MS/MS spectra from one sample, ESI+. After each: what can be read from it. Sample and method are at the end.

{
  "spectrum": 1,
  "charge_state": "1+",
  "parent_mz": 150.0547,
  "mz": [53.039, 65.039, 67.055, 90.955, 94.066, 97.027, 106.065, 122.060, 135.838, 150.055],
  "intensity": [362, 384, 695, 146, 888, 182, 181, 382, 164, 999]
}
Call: Unassigned. Observed at 3.8 min. Collision energy 53.

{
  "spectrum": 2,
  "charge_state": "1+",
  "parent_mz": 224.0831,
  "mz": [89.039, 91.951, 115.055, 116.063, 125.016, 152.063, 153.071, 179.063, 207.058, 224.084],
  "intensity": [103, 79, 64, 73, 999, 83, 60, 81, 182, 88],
  "ion": ["C7H5+ (loss of C5H10ClNO)", "", "C9H7+ (loss of C3H8ClNO)", "", "C7H6Cl+ (loss of C5H9NO)", "", "", "C11H12Cl+ (loss of CH3NO)", "C12H12ClO+ (loss of NH3)", "C12H15ClNO+ (precursor)"]
}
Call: Ion formula C12H15ClNO+; adduct and structure open. (p = 1.00). Observed at 4.2 min. Collision energy 53.

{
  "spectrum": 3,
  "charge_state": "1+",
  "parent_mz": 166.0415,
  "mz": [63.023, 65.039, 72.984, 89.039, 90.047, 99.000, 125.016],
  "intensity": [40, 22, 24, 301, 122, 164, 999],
  "ion": ["C5H3+ (loss of C4H6ClN)", "", "", "C7H5+ (loss of C2H4ClN)", "C7H6+•", "C5H4Cl+ (loss of C4H5N)", "C7H6Cl+ (loss of C2H3N)"]
}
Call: Ion formula C9H9ClN+; adduct and structure open. Likely class: Benzene and substituted derivatives. (p = 0.99). Observed at 3.6 min. Collision energy 53.

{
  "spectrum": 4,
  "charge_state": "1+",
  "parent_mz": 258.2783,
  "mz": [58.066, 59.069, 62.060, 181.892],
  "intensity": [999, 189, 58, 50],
  "ion": ["C3H8N+", "", "C2H8NO+ (loss of C14H28)", ""]
}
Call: Ion formula C16H36NO+; adduct and structure open. (p = 0.98). Observed at 3.7 min. Collision energy 53.

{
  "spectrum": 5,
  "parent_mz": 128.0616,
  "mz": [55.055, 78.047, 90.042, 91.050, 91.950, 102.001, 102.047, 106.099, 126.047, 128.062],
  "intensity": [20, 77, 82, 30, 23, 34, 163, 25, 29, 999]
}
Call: Unknown. Observed at 4.1 min. Collision energy 53.

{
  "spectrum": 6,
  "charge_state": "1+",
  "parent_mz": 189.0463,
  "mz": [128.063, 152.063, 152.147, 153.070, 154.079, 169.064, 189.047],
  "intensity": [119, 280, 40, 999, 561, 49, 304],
  "ion": ["C10H8+•", "", "", "C12H9+ (loss of HCl)", "C12H10+•", "", "C12H10Cl+ (precursor)"]
}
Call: Ion formula C12H10Cl+; adduct and structure open. (p = 0.99). Observed at 3.4 min. Collision energy 53.
Ranked candidates: 1-(8-chloronaphthalen-1-yl)ethanol, CC(O)c1cccc2cccc(Cl)c12 as [M+H-H2O]+ 0.14; Clc1ccc(-c2ccccc2)cc1 as [M+H]+ 0.05; other 0.81

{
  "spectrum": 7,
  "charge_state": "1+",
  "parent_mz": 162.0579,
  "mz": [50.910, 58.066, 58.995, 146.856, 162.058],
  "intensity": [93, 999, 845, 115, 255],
  "ion": ["", "C3H8N+ (loss of C3H4O2S)", "C2H3S+ (loss of C4H9NO2)", "", "C6H12NO2S+ (precursor)"]
}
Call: Ion formula C6H12NO2S+; adduct and structure open. (p = 0.98). Observed at 4.5 min. Collision energy 53.
Ranked candidates for C6H11NO2S [M+H]+: CC1(C)NC(C(=O)O)CS1 0.42; 2-(prop-1-en-2-ylamino)-3-sulfanylpropanoic acid, C=C(C)NC(CS)C(=O)O 0.08; allyl cysteine, C=CCNC(CS)C(=O)O 0.06; other 0.44

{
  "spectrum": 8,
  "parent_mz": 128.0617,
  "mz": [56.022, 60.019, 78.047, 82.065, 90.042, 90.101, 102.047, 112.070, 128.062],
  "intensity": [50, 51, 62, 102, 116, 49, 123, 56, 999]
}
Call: Unknown. Observed at 3.6 min. Collision energy 53.

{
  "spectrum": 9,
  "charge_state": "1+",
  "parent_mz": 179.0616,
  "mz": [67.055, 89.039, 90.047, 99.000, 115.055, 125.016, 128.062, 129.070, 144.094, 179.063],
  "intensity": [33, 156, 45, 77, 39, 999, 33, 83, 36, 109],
  "ion": ["", "C7H5+ (loss of C4H7Cl)", "", "C5H4Cl+ (loss of C6H8)", "", "C7H6Cl+ (loss of C4H6)", "", "C10H9+ (loss of CH3Cl)", "", "C11H12Cl+ (precursor)"]
}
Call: Ion formula C11H12Cl+; adduct and structure open. (p = 0.99). Observed at 3.6 min. Collision energy 53.

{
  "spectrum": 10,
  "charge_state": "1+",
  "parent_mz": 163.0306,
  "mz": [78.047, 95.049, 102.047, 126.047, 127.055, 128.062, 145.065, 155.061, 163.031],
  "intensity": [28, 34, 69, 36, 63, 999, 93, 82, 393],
  "ion": ["", "", "", "", "C10H7+ (loss of HCl)", "C10H8+•", "", "", "C10H8Cl+ (precursor)"]
}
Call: Ion formula C10H8Cl+; adduct and structure open. Possibly formed in the source. (p = 0.99). Observed at 4.1 min. Collision energy 53.

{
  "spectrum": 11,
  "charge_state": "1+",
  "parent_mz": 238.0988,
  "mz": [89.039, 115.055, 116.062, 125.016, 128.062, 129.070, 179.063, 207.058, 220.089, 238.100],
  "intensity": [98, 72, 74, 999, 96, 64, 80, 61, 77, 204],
  "ion": ["C7H5+ (loss of C6H12ClNO)", "C9H7+ (loss of C4H10ClNO)", "", "C7H6Cl+ chlorobenzyl", "", "C10H9+ (loss of C3H8ClNO)", "", "", "", "C13H17ClNO+ (precursor)"]
}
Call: [M+H]+, C13H16ClNO, O=C1CCCCC1(NC)c1ccccc1Cl, Ketamine [level 2]. Observed at 3.8 min. Collision energy 53.

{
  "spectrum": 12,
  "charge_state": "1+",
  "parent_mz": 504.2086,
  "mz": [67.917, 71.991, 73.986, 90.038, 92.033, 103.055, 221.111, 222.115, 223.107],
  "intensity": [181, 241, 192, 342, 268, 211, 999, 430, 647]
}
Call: No confident match or formula. Observed at 3.9 min. Collision energy 53.

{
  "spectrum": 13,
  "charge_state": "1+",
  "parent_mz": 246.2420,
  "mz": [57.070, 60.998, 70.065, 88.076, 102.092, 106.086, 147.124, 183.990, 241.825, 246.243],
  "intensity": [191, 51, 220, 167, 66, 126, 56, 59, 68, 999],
  "ion": ["C4H9+ (loss of C10H23NO2)", "", "", "", "", "", "", "", "", "C14H32NO2+ (precursor)"]
}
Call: Ion formula C14H32NO2+; adduct and structure open. (p = 1.00). Observed at 4.5 min. Collision energy 53.

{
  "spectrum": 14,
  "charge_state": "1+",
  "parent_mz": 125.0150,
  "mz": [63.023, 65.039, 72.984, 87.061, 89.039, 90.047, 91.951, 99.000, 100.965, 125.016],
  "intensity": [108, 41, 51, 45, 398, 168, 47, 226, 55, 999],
  "ion": ["C5H3+ (loss of C2H3Cl)", "C5H5+ (loss of C2HCl)", "C3H2Cl+ (loss of C4H4)", "", "C7H5+ (loss of HCl)", "C7H6+•", "", "C5H4Cl+ (loss of C2H2)", "", "C7H6Cl+ (precursor)"]
}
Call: Ion formula C7H6Cl+; adduct and structure open. (p = 0.99). Observed at 4.0 min. Collision energy 53.

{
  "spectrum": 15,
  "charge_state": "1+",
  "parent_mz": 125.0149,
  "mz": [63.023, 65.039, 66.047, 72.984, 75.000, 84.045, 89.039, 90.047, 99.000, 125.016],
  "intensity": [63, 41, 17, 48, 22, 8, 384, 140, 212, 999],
  "ion": ["C5H3+ (loss of C2H3Cl)", "C5H5+ (loss of C2HCl)", "", "C3H2Cl+ (loss of C4H4)", "C3H4Cl+ (loss of C4H2)", "", "C7H5+ (loss of HCl)", "C7H6+•", "C5H4Cl+ (loss of C2H2)", "C7H6Cl+ (precursor)"]
}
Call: Ion formula C7H6Cl+; adduct and structure open. (p = 0.99). Observed at 3.6 min. Collision energy 53.

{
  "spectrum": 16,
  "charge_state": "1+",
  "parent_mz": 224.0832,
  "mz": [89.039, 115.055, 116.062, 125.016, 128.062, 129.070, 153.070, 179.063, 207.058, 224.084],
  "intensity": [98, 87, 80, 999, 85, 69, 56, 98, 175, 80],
  "ion": ["", "C9H7+ (loss of C3H8ClNO)", "", "C7H6Cl+ (loss of C5H9NO)", "", "C10H9+ (loss of C2H6ClNO)", "", "C11H12Cl+ (loss of CH3NO)", "C12H12ClO+ (loss of NH3)", "C12H15ClNO+ (precursor)"]
}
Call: Formula C12H14ClNO, ion [M+H]+. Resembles Norketamine (NC1(c2ccccc2Cl)CCCCC1=O) but not peak for peak; possibly an isomer. Observed at 3.5 min. Collision energy 53.

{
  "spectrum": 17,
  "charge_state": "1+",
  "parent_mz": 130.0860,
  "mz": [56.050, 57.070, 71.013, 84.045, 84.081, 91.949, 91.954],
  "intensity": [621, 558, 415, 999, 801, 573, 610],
  "ion": ["C3H6N+ (loss of C3H6O2)", "C4H9+ (loss of C2H3NO2)", "C3H3O2+ (loss of C3H9N)", "C4H6NO+ (loss of C2H6O)", "C5H10N+ (loss of CH2O2)", "", ""]
}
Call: Ion formula C6H12NO2+; adduct and structure open. (p = 1.00). Observed at 4.5 min. Collision energy 53.
Ranked candidates: 2-amino-6-hydroxyhexanoic acid, NC(CCCCO)C(=O)O as [M+H-H2O]+ 0.30; Pipecolic acid, O=C(O)C1CCCCN1 as [M+H]+ 0.07; Isonipecotic acid, O=C(O)C1CCNCC1 as [M+H]+ 0.03; other 0.60

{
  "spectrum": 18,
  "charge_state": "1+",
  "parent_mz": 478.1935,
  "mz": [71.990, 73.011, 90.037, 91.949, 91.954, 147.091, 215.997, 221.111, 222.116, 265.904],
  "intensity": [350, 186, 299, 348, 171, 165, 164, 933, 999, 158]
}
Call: No confident match or formula. Observed at 3.9 min. Collision energy 53.

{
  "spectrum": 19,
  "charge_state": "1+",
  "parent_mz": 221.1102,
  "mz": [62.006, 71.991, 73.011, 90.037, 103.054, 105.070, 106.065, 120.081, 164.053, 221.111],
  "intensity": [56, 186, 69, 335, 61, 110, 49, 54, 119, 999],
  "ion": ["CH4NS+ (loss of C11H13N)", "C2H2NS+ (loss of C10H15N)", "C3H5S+ (loss of C9H12N2)", "C3H8NS+ (loss of C9H9N)", "C8H7+ (loss of C4H10N2S)", "C8H9+ (piece *c1c(C)cccc1C)", "C7H8N+ (loss of C5H9NS)", "C8H10N+ (piece *Nc1c(C)cccc1C)", "C9H10NS+ (loss of C3H7N)", "C12H17N2S+ (precursor)"]
}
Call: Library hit: Xylazine; C12H16N2S; [M+H]+; Cc1cccc(C)c1NC1=NCCCS1. Observed at 3.7 min. Collision energy 53.

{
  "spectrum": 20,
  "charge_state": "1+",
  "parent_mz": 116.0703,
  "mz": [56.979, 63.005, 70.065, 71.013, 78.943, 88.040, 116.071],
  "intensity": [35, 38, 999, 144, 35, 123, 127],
  "ion": ["", "", "C4H8N+ (loss of CH2O2)", "C3H3O2+ (loss of C2H7N)", "", "C3H6NO2+ (loss of C2H4)", "C5H10NO2+ (precursor)"]
}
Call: C5H10NO2+; most likely C5H9NO2 as [M+H]+. No structure assigned. (p = 0.88). Observed at 3.7 min. Collision energy 53.
Ranked candidates for C5H9NO2 [M+H]+: Proline, O=C(O)C1CCCN1 0.41; other 0.59

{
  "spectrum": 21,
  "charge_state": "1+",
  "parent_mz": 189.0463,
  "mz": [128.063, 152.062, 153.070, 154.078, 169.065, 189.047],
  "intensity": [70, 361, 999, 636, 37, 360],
  "ion": ["", "", "C12H9+ (loss of HCl)", "C12H10+•", "", "C12H10Cl+ (precursor)"]
}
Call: Ion formula C12H10Cl+; adduct and structure open. (p = 0.99). Observed at 4.1 min. Collision energy 53.
Ranked candidates: 1-(8-chloronaphthalen-1-yl)ethanol, CC(O)c1cccc2cccc(Cl)c12 as [M+H-H2O]+ 0.14; Clc1ccc(-c2ccccc2)cc1 as [M+H]+ 0.05; other 0.81

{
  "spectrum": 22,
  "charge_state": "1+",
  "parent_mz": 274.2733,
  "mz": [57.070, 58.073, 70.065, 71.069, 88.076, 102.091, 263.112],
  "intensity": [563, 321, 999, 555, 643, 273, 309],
  "ion": ["C4H9+", "", "", "", "", "", ""]
}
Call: Ion formula C16H36NO2+; adduct and structure open. (p = 0.98). Observed at 4.4 min. Collision energy 53.

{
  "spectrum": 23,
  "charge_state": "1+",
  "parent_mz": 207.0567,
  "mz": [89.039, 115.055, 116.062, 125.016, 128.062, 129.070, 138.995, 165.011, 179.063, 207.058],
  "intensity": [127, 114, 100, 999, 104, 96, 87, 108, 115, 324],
  "ion": ["C7H5+ (loss of C5H7ClO)", "C9H7+ (loss of C3H5ClO)", "", "C7H6Cl+ (loss of C5H6O)", "C10H8+•", "C10H9+ (loss of C2H3ClO)", "C7H4ClO+ (loss of C5H8)", "C9H6ClO+ (loss of C3H6)", "C11H12Cl+ (loss of CO)", "C12H12ClO+ (precursor)"]
}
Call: Ion formula C12H12ClO+; adduct and structure open. (p = 0.99). Observed at 3.6 min. Collision energy 53.

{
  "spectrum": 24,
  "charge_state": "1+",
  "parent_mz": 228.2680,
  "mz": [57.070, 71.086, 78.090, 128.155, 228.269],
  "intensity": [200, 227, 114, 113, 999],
  "ion": ["C4H9+ (loss of C11H25N)", "C5H11+ (loss of C10H23N)", "", "", "C15H34N+ (precursor)"]
}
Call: Ion formula C15H34N+; adduct and structure open. (p = 1.00). Observed at 3.8 min. Collision energy 53.

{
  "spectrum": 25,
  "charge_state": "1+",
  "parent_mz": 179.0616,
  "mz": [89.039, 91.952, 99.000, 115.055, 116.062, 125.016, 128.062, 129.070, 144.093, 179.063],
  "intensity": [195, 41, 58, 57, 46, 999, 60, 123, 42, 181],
  "ion": ["C7H5+ (loss of C4H7Cl)", "", "C5H4Cl+ (loss of C6H8)", "C9H7+ (loss of C2H5Cl)", "", "C7H6Cl+ (loss of C4H6)", "", "C10H9+ (loss of CH3Cl)", "", "C11H12Cl+ (precursor)"]
}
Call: Ion formula C11H12Cl+; adduct and structure open. (p = 0.99). Observed at 4.4 min. Collision energy 53.

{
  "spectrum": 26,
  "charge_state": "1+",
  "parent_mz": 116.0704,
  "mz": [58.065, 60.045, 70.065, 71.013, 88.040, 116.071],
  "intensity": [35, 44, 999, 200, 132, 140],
  "ion": ["", "C2H6NO+ (loss of C3H4O)", "C4H8N+ (loss of CH2O2)", "C3H3O2+ (loss of C2H7N)", "C3H6NO2+ (loss of C2H4)", "C5H10NO2+ (precursor)"]
}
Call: C5H10NO2+; most likely C5H9NO2 as [M+H]+. No structure assigned. (p = 0.88). Observed at 3.4 min. Collision energy 53.
Ranked candidates for C5H9NO2 [M+H]+: Proline, O=C(O)C1CCCN1 0.41; other 0.59

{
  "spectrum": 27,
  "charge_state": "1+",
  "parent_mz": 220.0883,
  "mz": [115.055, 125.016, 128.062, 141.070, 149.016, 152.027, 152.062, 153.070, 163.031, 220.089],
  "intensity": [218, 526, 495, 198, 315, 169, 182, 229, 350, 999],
  "ion": ["C9H7+ (loss of C4H8ClN)", "C7H6Cl+ (loss of C6H9N)", "C10H8+•", "C11H9+ (loss of C2H6ClN)", "C9H6Cl+ (loss of C4H9N)", "C8H7ClN+ (loss of C5H8)", "", "", "C10H8Cl+ (loss of C3H7N)", "C13H15ClN+ (precursor)"]
}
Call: Ion formula C13H15ClN+; adduct and structure open. (p = 0.98). Observed at 4.0 min. Collision energy 53.

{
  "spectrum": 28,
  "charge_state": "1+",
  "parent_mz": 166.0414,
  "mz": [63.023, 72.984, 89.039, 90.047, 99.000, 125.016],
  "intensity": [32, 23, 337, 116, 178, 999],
  "ion": ["", "", "C7H5+ (loss of C2H4ClN)", "C7H6+•", "C5H4Cl+ (loss of C4H5N)", "C7H6Cl+ (loss of C2H3N)"]
}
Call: Ion formula C9H9ClN+; adduct and structure open. (p = 0.99). Observed at 4.3 min. Collision energy 53.

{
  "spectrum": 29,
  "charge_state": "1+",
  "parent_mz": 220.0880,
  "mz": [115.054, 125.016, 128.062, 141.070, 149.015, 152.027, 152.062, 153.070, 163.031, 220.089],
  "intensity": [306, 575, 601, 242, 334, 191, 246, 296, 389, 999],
  "ion": ["C9H7+ (loss of C4H8ClN)", "C7H6Cl+ (loss of C6H9N)", "C10H8+•", "C11H9+ (loss of C2H6ClN)", "C9H6Cl+ (loss of C4H9N)", "C8H7ClN+ (loss of C5H8)", "", "", "C10H8Cl+ (loss of C3H7N)", "C13H15ClN+ (precursor)"]
}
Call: Ion formula C13H15ClN+; adduct and structure open. (p = 0.98). Observed at 3.6 min. Collision energy 53.

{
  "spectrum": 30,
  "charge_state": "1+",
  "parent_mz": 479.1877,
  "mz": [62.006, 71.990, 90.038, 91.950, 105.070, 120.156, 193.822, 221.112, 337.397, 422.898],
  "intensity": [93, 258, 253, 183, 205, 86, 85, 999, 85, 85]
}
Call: Unassigned. Observed at 3.9 min. Collision energy 53.

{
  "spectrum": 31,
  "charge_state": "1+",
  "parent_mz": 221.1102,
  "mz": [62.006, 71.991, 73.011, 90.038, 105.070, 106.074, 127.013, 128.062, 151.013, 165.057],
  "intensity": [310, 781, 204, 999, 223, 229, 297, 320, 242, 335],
  "ion": ["CH4NS+ (loss of C11H13N)", "C2H2NS+ (loss of C10H15N)", "C3H5S+ (loss of C9H12N2)", "C3H8NS+ (loss of C9H9N)", "C8H9+ (piece *c1c(C)cccc1C)", "", "", "C10H8+•", "", ""]
}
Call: C12H16N2S, seen as [M+H]+; assigned to Xylazine, Cc1cccc(C)c1NC1=NCCCS1. Likely class: Benzene and substituted derivatives. (p = 0.91). Observed at 3.7 min. Collision energy 53.
Ranked candidates for C12H16N2S [M+H]+: Xylazine, Cc1cccc(C)c1NC1=NCCCS1 0.91; other 0.09

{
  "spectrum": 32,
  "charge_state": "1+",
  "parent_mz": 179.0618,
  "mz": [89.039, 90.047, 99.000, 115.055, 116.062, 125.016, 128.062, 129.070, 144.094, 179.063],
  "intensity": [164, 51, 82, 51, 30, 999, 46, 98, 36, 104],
  "ion": ["C7H5+ (loss of C4H7Cl)", "", "C5H4Cl+ (loss of C6H8)", "C9H7+ (loss of C2H5Cl)", "", "C7H6Cl+ (loss of C4H6)", "", "C10H9+ (loss of CH3Cl)", "", "C11H12Cl+ (precursor)"]
}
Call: Ion formula C11H12Cl+; adduct and structure open. (p = 0.99). Observed at 4.0 min. Collision energy 53.

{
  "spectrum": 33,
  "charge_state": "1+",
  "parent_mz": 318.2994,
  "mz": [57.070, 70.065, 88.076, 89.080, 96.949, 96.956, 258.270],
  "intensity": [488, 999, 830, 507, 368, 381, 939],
  "ion": ["C4H9+", "", "", "", "", "", ""]
}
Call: Ion formula C18H40NO3+; adduct and structure open. (p = 0.99). Observed at 4.4 min. Collision energy 53.

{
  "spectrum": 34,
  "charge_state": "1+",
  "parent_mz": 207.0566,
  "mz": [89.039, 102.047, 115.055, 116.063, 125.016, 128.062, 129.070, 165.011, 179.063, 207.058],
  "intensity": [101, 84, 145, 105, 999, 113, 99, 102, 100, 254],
  "ion": ["C7H5+ (loss of C5H7ClO)", "", "C9H7+ (loss of C3H5ClO)", "C9H8+•", "C7H6Cl+ (loss of C5H6O)", "C10H8+•", "C10H9+ (loss of C2H3ClO)", "C9H6ClO+ (loss of C3H6)", "C11H12Cl+ (loss of CO)", "C12H12ClO+ (precursor)"]
}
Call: Ion formula C12H12ClO+; adduct and structure open. (p = 0.99). Observed at 4.0 min. Collision energy 53.
Ranked candidates for C12H13ClO2 [M+H-H2O]+: 2-(2-chlorophenyl)-2-hydroxycyclohexan-1-one, O=C1CCCCC1(O)c1ccccc1Cl 0.15; other 0.85

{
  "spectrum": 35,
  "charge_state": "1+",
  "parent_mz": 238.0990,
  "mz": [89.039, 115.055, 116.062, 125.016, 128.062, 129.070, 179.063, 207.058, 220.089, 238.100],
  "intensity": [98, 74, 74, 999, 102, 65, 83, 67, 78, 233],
  "ion": ["C7H5+ (loss of C6H12ClNO)", "C9H7+ (loss of C4H10ClNO)", "", "C7H6Cl+ chlorobenzyl", "C10H8+•", "C10H9+ (loss of C3H8ClNO)", "", "", "", "C13H17ClNO+ (precursor)"]
}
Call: Ketamine, C13H16ClNO, [M+H]+, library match (level 2). SMILES CNC1(c2ccccc2Cl)CCCCC1=O. Observed at 3.4 min. Collision energy 53.

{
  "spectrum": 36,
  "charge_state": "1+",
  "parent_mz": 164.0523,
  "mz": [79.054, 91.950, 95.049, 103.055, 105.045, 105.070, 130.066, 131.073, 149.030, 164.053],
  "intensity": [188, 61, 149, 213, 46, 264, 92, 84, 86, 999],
  "ion": ["C6H7+ (loss of C3H3NS)", "", "", "C8H7+ (loss of CH3NS)", "", "C8H9+ (loss of CHNS)", "C9H8N+ (loss of H2S)", "C9H9N+•", "C8H7NS+•", "C9H10NS+ (precursor)"]
}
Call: Ion formula C9H10NS+; adduct and structure open. (p = 0.97). Observed at 3.9 min. Collision energy 53.

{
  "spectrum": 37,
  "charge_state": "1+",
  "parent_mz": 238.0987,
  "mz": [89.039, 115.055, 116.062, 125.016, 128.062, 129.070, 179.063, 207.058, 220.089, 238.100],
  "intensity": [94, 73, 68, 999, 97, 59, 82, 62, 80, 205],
  "ion": ["C7H5+ (loss of C6H12ClNO)", "C9H7+ (loss of C4H10ClNO)", "", "C7H6Cl+ chlorobenzyl", "", "C10H9+ (loss of C3H8ClNO)", "", "", "", "C13H17ClNO+ (precursor)"]
}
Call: [M+H]+ of Ketamine (C13H16ClNO); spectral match. CNC1(c2ccccc2Cl)CCCCC1=O. Observed at 4.2 min. Collision energy 53.

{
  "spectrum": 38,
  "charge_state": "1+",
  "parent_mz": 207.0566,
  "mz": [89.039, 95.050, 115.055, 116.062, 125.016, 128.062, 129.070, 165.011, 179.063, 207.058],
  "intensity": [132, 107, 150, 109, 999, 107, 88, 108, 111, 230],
  "ion": ["C7H5+ (loss of C5H7ClO)", "C6H7O+ (loss of C6H5Cl)", "C9H7+ (loss of C3H5ClO)", "C9H8+•", "C7H6Cl+ (loss of C5H6O)", "C10H8+•", "C10H9+ (loss of C2H3ClO)", "C9H6ClO+ (loss of C3H6)", "C11H12Cl+ (loss of CO)", "C12H12ClO+ (precursor)"]
}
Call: Ion formula C12H12ClO+; adduct and structure open. (p = 0.99). Observed at 4.3 min. Collision energy 53.

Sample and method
Organism or sample type: Rattus norvegicus
MS platform: Thermo Q Exactive Orbitrap
Preparation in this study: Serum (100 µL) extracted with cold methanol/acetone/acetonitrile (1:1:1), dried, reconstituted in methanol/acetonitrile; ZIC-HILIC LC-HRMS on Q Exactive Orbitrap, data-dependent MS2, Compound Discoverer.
Sample metadata: dose: 15 mg/kg/day; health: control (group housed); material: serum; treatment: fluoxetine; time: 3 weeks treatment
Project: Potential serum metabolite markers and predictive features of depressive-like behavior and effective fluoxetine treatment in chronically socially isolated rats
